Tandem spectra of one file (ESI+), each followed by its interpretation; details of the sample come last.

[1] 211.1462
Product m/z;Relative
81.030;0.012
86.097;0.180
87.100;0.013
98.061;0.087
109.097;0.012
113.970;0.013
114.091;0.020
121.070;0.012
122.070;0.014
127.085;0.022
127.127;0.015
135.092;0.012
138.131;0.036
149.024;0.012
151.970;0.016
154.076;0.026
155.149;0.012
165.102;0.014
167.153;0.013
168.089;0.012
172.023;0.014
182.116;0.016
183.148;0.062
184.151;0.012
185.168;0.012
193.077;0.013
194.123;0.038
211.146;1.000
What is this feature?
The ion is C11H19N2O2+. Likely class: Carboxylic acids and derivatives. Confidence 0.91. It comes off at 3.7 min.
Chance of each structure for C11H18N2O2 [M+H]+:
- 0.35 Cyclo(proline-leucine), CC(C)CC1NC(=O)C2CCCN2C1=O
- 0.04 CCCCC1NC(=O)C2CCCN2C1=O
- 0.61 none of these

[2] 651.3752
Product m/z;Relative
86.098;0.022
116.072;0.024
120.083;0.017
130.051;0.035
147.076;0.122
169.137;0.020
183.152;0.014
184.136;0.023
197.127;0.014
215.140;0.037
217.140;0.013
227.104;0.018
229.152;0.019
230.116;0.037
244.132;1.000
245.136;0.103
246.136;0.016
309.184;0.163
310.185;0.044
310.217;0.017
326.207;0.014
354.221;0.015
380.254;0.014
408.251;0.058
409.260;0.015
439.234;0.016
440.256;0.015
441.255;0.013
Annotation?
Likely formula C31H50N6O9 ([M+H]+, ion C31H51N6O9+). Confidence 0.91. It comes off at 3.1 min.

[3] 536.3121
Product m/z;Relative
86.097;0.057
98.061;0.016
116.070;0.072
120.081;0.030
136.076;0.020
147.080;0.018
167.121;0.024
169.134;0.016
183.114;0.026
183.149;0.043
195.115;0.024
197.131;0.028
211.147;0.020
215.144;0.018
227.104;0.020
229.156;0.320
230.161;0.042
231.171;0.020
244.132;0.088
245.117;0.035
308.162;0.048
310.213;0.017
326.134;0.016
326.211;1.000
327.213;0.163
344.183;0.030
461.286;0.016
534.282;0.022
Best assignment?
Likely formula C26H41N5O7 ([M+H]+, ion C26H42N5O7+). Likely class: Polypeptides. Confidence 0.95. It comes off at 2.8 min.
Chance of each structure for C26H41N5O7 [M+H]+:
- 0.10 CCC(C)C(NC(=O)C1CCCN1C(=O)C1CCCN1C(=O)C(NC(=O)C1CCC(=O)N1)C(C)C)C(=O)O (in silico)
- 0.06 CC(C)CC(NC(=O)C1CCCN1C(=O)C1CCCN1C(=O)C(NC(=O)C1CCC(=O)N1)C(C)C)C(=O)O (in silico)
- 0.84 none of these

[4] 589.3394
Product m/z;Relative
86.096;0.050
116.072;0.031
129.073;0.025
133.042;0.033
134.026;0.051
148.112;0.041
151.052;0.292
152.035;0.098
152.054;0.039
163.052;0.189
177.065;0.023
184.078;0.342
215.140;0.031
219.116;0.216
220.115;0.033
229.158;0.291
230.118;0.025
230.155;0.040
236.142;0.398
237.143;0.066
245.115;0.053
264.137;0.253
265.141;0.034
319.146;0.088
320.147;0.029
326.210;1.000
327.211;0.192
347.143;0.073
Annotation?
Likely formula C29H44N6O7 ([M+H]+, ion C29H45N6O7+). Confidence 0.94. It comes off at 3.0 min.

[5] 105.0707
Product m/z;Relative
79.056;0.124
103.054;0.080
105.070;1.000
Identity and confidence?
The ion is C8H9+. Confidence 1.00. It comes off at 8.6 min.
Chance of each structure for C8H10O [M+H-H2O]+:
- 0.29 1-Phenylethanol, CC(O)c1ccccc1
- 0.04 1-ethenylcyclohexa-2,4-dien-1-ol, C=CC1(O)C=CC=CC1
- 0.67 none of these

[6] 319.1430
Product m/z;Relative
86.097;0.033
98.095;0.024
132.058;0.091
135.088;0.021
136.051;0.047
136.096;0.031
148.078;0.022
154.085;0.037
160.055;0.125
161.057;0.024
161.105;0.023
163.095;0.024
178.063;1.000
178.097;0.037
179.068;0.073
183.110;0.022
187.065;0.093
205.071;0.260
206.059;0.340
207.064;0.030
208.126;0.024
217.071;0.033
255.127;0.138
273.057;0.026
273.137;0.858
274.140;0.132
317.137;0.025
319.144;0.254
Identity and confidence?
Likely formula C15H18N4O4 ([M+H]+, ion C15H19N4O4+). Likely class: Carboxylic acids and derivatives. Confidence 0.97. It comes off at 2.9 min.

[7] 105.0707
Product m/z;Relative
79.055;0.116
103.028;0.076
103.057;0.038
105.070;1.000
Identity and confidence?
The ion is C8H9+. Confidence 0.96. It comes off at 3.8 min.

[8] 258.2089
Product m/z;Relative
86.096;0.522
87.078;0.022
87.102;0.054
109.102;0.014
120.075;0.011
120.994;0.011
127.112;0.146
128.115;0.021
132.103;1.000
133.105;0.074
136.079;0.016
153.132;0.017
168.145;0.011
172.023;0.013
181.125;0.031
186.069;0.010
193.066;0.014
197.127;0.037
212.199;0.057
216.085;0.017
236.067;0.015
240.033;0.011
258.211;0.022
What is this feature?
Likely formula C14H27NO3 ([M+H]+, ion C14H28NO3+). Likely class: Carboxylic acids and derivatives. Confidence 0.99. It comes off at 3.8 min.
Chance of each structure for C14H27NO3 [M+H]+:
- 0.14 Leu-C8:0, CCCCCCCC(=O)NC(CC(C)C)C(=O)O
- 0.06 3-methyl-2-(octanoylamino)pentanoic acid, CCCCCCCC(=O)NC(C(=O)O)C(C)CC (in silico)
- 0.80 none of these

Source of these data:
Study organism: Escherichia coli
Instrument: maXis 4G
Study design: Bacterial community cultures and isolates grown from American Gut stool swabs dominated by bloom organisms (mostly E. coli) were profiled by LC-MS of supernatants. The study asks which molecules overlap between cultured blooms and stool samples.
Medium: tryptic soy broth
Extract: solid-phase extraction, methanol eluate
Material: culture supernatant
Study: AMG Bloom Attack
Accession: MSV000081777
